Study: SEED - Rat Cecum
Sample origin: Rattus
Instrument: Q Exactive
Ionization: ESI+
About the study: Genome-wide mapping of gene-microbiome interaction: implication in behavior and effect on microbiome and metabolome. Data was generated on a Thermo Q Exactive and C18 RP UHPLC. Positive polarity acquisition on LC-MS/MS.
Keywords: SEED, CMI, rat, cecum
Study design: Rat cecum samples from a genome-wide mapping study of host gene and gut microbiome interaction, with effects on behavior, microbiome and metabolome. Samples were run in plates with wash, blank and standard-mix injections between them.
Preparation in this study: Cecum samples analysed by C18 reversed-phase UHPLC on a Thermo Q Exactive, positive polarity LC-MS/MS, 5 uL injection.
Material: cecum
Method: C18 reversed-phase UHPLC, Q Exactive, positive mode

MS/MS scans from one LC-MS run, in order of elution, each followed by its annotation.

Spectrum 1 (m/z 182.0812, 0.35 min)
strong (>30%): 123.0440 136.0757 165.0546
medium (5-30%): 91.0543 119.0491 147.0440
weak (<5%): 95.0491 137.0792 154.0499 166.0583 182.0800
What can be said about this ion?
Tyrosine, C9H11NO3, [M+H]+, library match (level 2). SMILES NC(Cc1ccc(O)cc1)C(=O)O A positional isomer or stereoisomer could give the same spectrum. Compound class: Organic acids and derivatives > Carboxylic acids and derivatives.
Peak formulas, by exact mass: 91.0543 = C7H7+ | 95.0491 = C6H7O+ | 119.0491 = C8H7O+ | 123.0440 = C7H7O2+ | 136.0757 = C8H10NO+ | 147.0440 = C9H7O2+ | 165.0546 = C9H9O3+ | 182.0800 = C9H12NO3+ precursor

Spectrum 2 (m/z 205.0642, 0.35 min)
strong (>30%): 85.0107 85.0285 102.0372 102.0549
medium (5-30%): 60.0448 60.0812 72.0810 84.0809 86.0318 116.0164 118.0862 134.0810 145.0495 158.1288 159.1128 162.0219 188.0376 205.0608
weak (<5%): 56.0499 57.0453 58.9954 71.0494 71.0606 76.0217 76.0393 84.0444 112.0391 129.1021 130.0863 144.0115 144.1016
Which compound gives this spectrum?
Composition C7H13N2O3S+; not identified further. Likely class: Carboxylic acids and derivatives.
Peak formulas, by exact mass: 56.0499 = C3H6N+ | 60.0448 = C2H6NO+ | 60.0812 = C3H10N+ | 72.0810 = C4H10N+ | 84.0809 = C5H10N+ | 85.0107 = C4H5S+ | 85.0285 = C4H5O2+ | 102.0372 = C4H8NS+ | 102.0549 = C4H8NO2+ | 116.0164 = C4H6NOS+ | 118.0862 = C5H12NO2+ | 134.0810 = C5H12NO3+ | 162.0219 = C5H8NO3S+ | 188.0376 = C7H10NO3S+
Chance of each structure for C7H12N2O3S [M+H]+: 2-[(2-methyl-1,3-thiazolidine-4-carbonyl)amino]acetic acid, CC1NC(C(=O)NCC(=O)O)CS1, p=0.08 | C=CSCC(N)C(=O)NCC(=O)O (in silico), p=0.04 | something else, p=0.88

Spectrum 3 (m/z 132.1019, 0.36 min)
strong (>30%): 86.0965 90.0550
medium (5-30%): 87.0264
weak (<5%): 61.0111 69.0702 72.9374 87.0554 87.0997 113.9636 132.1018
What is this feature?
Ion C6H14NO2+, likely [M+H]+ of C6H13NO2; structure open. Likely class: Carboxylic acids and derivatives.
Peak formulas, by exact mass: 86.0965 = C5H12N+ | 90.0550 = C3H8NO2+ | 132.1018 = C6H14NO2+ precursor
Chance of each structure for C6H13NO2 [M+H]+: Leucine, CC(C)CC(N)C(=O)O, p=0.27 | Isoleucine, CCC(C)C(N)C(=O)O, p=0.06 | something else, p=0.67

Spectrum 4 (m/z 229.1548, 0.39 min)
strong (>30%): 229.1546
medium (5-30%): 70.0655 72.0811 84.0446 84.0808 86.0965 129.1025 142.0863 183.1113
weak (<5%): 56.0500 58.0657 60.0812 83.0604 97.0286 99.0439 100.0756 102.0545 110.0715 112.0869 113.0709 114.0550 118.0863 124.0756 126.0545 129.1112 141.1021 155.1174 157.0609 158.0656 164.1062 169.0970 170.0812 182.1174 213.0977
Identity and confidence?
Composition C11H21N2O3+; not identified further. Likely class: Carboxylic acids and derivatives.
Peak formulas, by exact mass: 56.0500 = C3H6N+ | 58.0657 = C3H8N+ | 60.0812 = C3H10N+ | 70.0655 = C4H8N+ | 72.0811 = C4H10N+ | 83.0604 = C4H7N2+ | 84.0446 = C4H6NO+ | 84.0808 = C5H10N+ | 86.0965 = C5H12N+ | 99.0439 = C5H7O2+ | 100.0756 = C5H10NO+ | 102.0545 = C4H8NO2+ | 113.0709 = C5H9N2O+ | 114.0550 = C5H8NO2+ | 118.0863 = C5H12NO2+ | 124.0756 = C7H10NO+ | 129.1025 = C6H13N2O+ | 141.1021 = C7H13N2O+ | 142.0863 = C7H12NO2+ | 155.1174 = C8H15N2O+ | 157.0609 = C6H9N2O3+ | 164.1062 = C10H14NO+ | 169.0970 = C8H13N2O2+ | 170.0812 = C8H12NO3+ | 182.1174 = C10H16NO2+ | 229.1546 = C11H21N2O3+ precursor

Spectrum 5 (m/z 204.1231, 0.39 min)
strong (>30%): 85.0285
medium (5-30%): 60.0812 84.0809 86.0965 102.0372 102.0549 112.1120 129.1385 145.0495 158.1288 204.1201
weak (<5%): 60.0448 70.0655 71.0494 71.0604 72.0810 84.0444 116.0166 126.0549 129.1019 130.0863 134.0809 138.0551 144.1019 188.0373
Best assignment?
Composition C9H18NO4+; not identified further.
Peak formulas, by exact mass: 60.0812 = C3H10N+ | 84.0809 = C5H10N+ | 85.0285 = C4H5O2+ | 86.0965 = C5H12N+ | 102.0549 = C4H8NO2+ | 112.1120 = C7H14N+ | 134.0809 = C5H12NO3+ | 145.0495 = C6H9O4+

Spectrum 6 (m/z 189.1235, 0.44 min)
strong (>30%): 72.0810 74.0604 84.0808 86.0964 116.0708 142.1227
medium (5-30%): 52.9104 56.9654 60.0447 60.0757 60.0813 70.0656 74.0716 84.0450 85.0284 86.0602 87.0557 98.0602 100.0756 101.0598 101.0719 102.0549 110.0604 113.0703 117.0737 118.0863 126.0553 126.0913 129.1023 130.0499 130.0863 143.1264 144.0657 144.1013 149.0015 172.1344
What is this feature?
Composition C8H17N2O3+; not identified further.
Peak formulas, by exact mass: 60.0447 = C2H6NO+ | 60.0813 = C3H10N+ | 70.0656 = C4H8N+ | 72.0810 = C4H10N+ | 74.0604 = C3H8NO+ | 84.0450 = C4H6NO+ | 84.0808 = C5H10N+ | 85.0284 = C4H5O2+ | 86.0602 = C4H8NO+ | 86.0964 = C5H12N+ | 87.0557 = C3H7N2O+ | 98.0602 = C5H8NO+ | 100.0756 = C5H10NO+ | 101.0598 = C5H9O2+ | 101.0719 = C4H9N2O+ | 102.0549 = C4H8NO2+ | 110.0604 = C6H8NO+ | 113.0703 = C5H9N2O+ | 116.0708 = C5H10NO2+ | 118.0863 = C5H12NO2+ | 126.0553 = C6H8NO2+ | 126.0913 = C7H12NO+ | 129.1023 = C6H13N2O+ | 130.0499 = C5H8NO3+ | 130.0863 = C6H12NO2+ | 144.0657 = C6H10NO3+ | 144.1013 = C7H14NO2+

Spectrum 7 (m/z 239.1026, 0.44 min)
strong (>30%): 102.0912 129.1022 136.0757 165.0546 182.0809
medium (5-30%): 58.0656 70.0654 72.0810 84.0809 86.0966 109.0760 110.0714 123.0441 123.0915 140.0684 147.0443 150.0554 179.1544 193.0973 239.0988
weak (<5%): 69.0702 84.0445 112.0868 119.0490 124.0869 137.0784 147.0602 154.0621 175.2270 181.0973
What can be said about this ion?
Tentative: Gly-Tyr (C11H14N2O4, [M+H]+), NCC(=O)NC(Cc1ccc(O)cc1)C(=O)O, or a close isomer. Compound class: Carboxylic acids and derivatives.
Peak formulas, by exact mass: 70.0654 = C4H8N+ | 72.0810 = C4H10N+ | 84.0809 = C5H10N+ | 86.0966 = C5H12N+ | 119.0490 = C8H7O+ | 123.0441 = C7H7O2+ | 136.0757 = C8H10NO+ | 147.0443 = C9H7O2+ | 165.0546 = C9H9O3+ | 182.0809 = C9H12NO3+ | 193.0973 = C10H13N2O2+

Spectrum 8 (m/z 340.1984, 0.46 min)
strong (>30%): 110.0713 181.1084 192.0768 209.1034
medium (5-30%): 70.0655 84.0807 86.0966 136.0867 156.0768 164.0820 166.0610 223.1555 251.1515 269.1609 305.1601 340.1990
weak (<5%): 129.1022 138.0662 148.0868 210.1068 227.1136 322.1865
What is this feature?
Ion C15H26N5O4+, likely [M+H]+ of C15H25N5O4; structure open. Likely class: Polypeptides.
Peak formulas, by exact mass: 70.0655 = C4H8N+ | 84.0807 = C5H10N+ | 86.0966 = C5H12N+ | 110.0713 = C5H8N3+ | 129.1022 = C6H13N2O+ | 136.0867 = C7H10N3+ | 138.0662 = C6H8N3O+ | 148.0868 = C8H10N3+ | 156.0768 = C6H10N3O2+ | 164.0820 = C8H10N3O+ | 166.0610 = C7H8N3O2+ | 181.1084 = C8H13N4O+ | 192.0768 = C9H10N3O2+ | 209.1034 = C9H13N4O2+ | 223.1555 = C11H19N4O+ | 227.1136 = C9H15N4O3+ | 269.1609 = C12H21N4O3+ | 305.1601 = C15H21N4O3+ | 322.1865 = C15H24N5O3+ | 340.1990 = C15H26N5O4+ precursor
Chance of each structure for C15H25N5O4 [M+H]+: CCC(C)C(NC(=O)C(Cc1cnc[nH]1)NC(=O)C(C)N)C(=O)O, p=0.14 | CC(C)CC(NC(=O)C(Cc1cnc[nH]1)NC(=O)C(C)N)C(=O)O, p=0.13 | something else, p=0.73

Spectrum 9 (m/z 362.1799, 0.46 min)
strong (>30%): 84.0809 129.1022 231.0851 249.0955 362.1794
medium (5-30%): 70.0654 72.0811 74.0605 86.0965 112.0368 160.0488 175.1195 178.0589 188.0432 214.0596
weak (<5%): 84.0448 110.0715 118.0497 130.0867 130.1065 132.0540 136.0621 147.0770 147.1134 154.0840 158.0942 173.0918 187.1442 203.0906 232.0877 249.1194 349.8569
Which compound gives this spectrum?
Ion C15H25N5NaO4+, likely [M+Na]+ of C15H25N5O4; structure open. Likely class: Polypeptides.
Peak formulas, by exact mass: 70.0654 = C4H8N+ | 72.0811 = C4H10N+ | 74.0605 = C3H8NO+ | 84.0809 = C5H10N+ | 86.0965 = C5H12N+ | 110.0715 = C5H8N3+ | 112.0368 = C3H7NNaO2+ | 129.1022 = C6H13N2O+ | 130.0867 = C6H12NO2+ | 147.0770 = C5H11N2O3+ | 147.1134 = C6H15N2O2+ | 160.0488 = C6H7N3NaO+ | 175.1195 = C6H15N4O2+ | 178.0589 = C6H9N3NaO2+ | 187.1442 = C9H19N2O2+ | 188.0432 = C7H7N3NaO2+ | 203.0906 = C8H12N4NaO+ | 214.0596 = C9H9N3NaO2+ | 231.0851 = C9H12N4NaO2+ | 249.0955 = C9H14N4NaO3+ | 362.1794 = C15H25N5NaO4+ precursor
Chance of each structure for C15H25N5O4 [M+Na]+: CCC(C)C(NC(=O)C(Cc1cnc[nH]1)NC(=O)C(C)N)C(=O)O, p=0.06 | CC(C)CC(NC(=O)C(Cc1cnc[nH]1)NC(=O)C(C)N)C(=O)O, p=0.04 | something else, p=0.90

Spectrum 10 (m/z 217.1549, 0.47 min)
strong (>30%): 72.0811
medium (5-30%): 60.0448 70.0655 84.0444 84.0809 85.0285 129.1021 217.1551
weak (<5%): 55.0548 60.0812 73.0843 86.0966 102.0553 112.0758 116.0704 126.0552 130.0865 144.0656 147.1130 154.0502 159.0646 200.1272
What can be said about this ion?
Ion C10H21N2O3+, likely [M+H]+ of C10H20N2O3; structure open. Likely class: Carboxylic acids and derivatives.
Peak formulas, by exact mass: 60.0448 = C2H6NO+ | 70.0655 = C4H8N+ | 72.0811 = C4H10N+ | 84.0444 = C4H6NO+ | 84.0809 = C5H10N+ | 85.0285 = C4H5O2+ | 129.1021 = C6H13N2O+ | 217.1551 = C10H21N2O3+ precursor
Chance of each structure for C10H20N2O3 [M+H]+: Valylvaline, CC(C)C(N)C(=O)NC(C(=O)O)C(C)C, p=0.18 | 2-(2-aminopentanoylamino)-3-methylbutanoic acid, CCCC(N)C(=O)NC(C(=O)O)C(C)C, p=0.04 | something else, p=0.78

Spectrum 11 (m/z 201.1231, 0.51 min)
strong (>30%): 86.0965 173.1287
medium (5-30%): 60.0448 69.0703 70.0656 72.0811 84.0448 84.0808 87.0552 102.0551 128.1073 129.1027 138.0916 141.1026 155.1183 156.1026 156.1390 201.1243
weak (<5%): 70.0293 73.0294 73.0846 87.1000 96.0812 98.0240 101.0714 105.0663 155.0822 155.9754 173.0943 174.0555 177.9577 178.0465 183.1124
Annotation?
Composition C9H17N2O3+; not identified further. Likely class: Carboxylic acids and derivatives.
Peak formulas, by exact mass: 60.0448 = C2H6NO+ | 69.0703 = C5H9+ | 70.0656 = C4H8N+ | 72.0811 = C4H10N+ | 84.0448 = C4H6NO+ | 84.0808 = C5H10N+ | 86.0965 = C5H12N+ | 87.0552 = C3H7N2O+ | 102.0551 = C4H8NO2+ | 105.0663 = C3H9N2O2+ | 128.1073 = C7H14NO+ | 129.1027 = C6H13N2O+ | 138.0916 = C8H12NO+ | 141.1026 = C7H13N2O+ | 155.0822 = C7H11N2O2+ | 155.1183 = C8H15N2O+ | 156.1026 = C8H14NO2+ | 173.1287 = C8H17N2O2+ | 201.1243 = C9H17N2O3+ precursor

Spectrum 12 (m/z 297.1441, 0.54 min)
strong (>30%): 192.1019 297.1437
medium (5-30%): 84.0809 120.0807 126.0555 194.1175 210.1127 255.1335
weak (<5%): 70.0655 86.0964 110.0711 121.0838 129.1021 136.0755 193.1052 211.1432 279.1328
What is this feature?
Ion C14H21N2O5+, likely [M+H]+ of C14H20N2O5; structure open. Likely class: Carboxylic acids and derivatives.
Peak formulas, by exact mass: 84.0809 = C5H10N+ | 86.0964 = C5H12N+ | 120.0807 = C8H10N+ | 126.0555 = C6H8NO2+ | 136.0755 = C8H10NO+ | 192.1019 = C11H14NO2+ | 194.1175 = C11H16NO2+ | 210.1127 = C11H16NO3+ | 255.1335 = C12H19N2O4+ | 279.1328 = C14H19N2O4+ | 297.1437 = C14H21N2O5+ precursor
Chance of each structure for C14H20N2O5 [M+H]+: CC(=O)NC(CCCCn1cc(O)c(=O)cc1C)C(=O)O (in silico), p=0.10 | CC(=O)NC(CCCCn1ccc(=O)c(O)c1C)C(=O)O (in silico), p=0.05 | CC(=O)NC(CCCCNCC(=O)c1ccco1)C(=O)O (in silico), p=0.03 | something else, p=0.82

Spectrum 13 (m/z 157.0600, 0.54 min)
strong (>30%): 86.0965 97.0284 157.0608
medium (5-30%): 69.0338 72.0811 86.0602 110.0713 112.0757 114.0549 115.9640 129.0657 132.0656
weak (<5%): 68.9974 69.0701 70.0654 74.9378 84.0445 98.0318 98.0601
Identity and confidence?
Composition C6H9N2O3+; not identified further. Possibly formed in the source.
Peak formulas, by exact mass: 69.0338 = C4H5O+ | 70.0654 = C4H8N+ | 86.0602 = C4H8NO+ | 97.0284 = C5H5O2+ | 98.0601 = C5H8NO+ | 114.0549 = C5H8NO2+ | 129.0657 = C5H9N2O2+ | 157.0608 = C6H9N2O3+ precursor

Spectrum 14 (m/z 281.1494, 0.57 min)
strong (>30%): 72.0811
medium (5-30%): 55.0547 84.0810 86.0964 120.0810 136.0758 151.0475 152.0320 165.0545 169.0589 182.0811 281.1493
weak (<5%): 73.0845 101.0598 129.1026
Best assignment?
C14H20N2O4, [M+H]+: Val-Tyr or an isomer (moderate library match). CC(C)C(N)C(=O)NC(Cc1ccc(O)cc1)C(=O)O. Belongs to Organic acids and derivatives / Carboxylic acids and derivatives.
Peak formulas, by exact mass: 55.0547 = C4H7+ | 72.0811 = C4H10N+ | 136.0758 = C8H10NO+ | 165.0545 = C9H9O3+ | 182.0811 = C9H12NO3+ | 281.1493 = C14H21N2O4+ precursor

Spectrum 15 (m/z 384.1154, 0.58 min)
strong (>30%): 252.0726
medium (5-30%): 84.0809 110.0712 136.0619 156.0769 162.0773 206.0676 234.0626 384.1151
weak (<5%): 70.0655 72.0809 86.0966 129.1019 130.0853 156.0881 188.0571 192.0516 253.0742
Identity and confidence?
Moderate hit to S-N6-succinyladenosine, C(=O)(O)CC(Nc1ncnc2c1ncn2C1OC(CO)C(O)C1O)C(=O)O; C14H17N5O8 as [M+H]+. The formula is firmer than the structure. Belongs to Nucleosides, nucleotides, and analogues > Purine nucleosides.
Peak formulas, by exact mass: 136.0619 = C5H6N5+ | 162.0773 = C7H8N5+ | 188.0571 = C8H6N5O+ | 192.0516 = C7H6N5O2+ | 206.0676 = C8H8N5O2+ | 234.0626 = C9H8N5O3+ | 252.0726 = C9H10N5O4+ | 384.1151 = C14H18N5O8+ precursor

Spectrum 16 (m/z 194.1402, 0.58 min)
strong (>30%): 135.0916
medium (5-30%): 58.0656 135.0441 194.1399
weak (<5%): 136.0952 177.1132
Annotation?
Ion C9H16N5+, likely [M+H]+ of C9H15N5; structure open.
Peak formulas, by exact mass: 58.0656 = C3H8N+ | 135.0916 = C8H11N2+ | 194.1399 = C9H16N5+ precursor

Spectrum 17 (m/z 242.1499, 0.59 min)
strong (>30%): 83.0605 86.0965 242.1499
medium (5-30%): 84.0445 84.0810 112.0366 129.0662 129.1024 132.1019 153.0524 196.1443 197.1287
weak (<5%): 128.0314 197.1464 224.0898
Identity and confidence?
Composition C11H20N3O3+; not identified further. Likely class: Carboxylic acids and derivatives.
Peak formulas, by exact mass: 83.0605 = C4H7N2+ | 84.0445 = C4H6NO+ | 84.0810 = C5H10N+ | 86.0965 = C5H12N+ | 129.0662 = C5H9N2O2+ | 129.1024 = C6H13N2O+ | 132.1019 = C6H14NO2+ | 196.1443 = C10H18N3O+ | 197.1287 = C10H17N2O2+ | 242.1499 = C11H20N3O3+ precursor

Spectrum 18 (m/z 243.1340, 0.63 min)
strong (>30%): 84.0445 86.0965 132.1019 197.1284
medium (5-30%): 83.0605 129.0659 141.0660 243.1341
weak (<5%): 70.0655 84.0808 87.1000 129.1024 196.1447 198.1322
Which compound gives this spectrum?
Composition C11H19N2O4+; not identified further. Likely class: Carboxylic acids and derivatives.
Peak formulas, by exact mass: 70.0655 = C4H8N+ | 83.0605 = C4H7N2+ | 84.0445 = C4H6NO+ | 84.0808 = C5H10N+ | 86.0965 = C5H12N+ | 129.0659 = C5H9N2O2+ | 132.1019 = C6H14NO2+ | 141.0660 = C6H9N2O2+ | 197.1284 = C10H17N2O2+ | 243.1341 = C11H19N2O4+ precursor
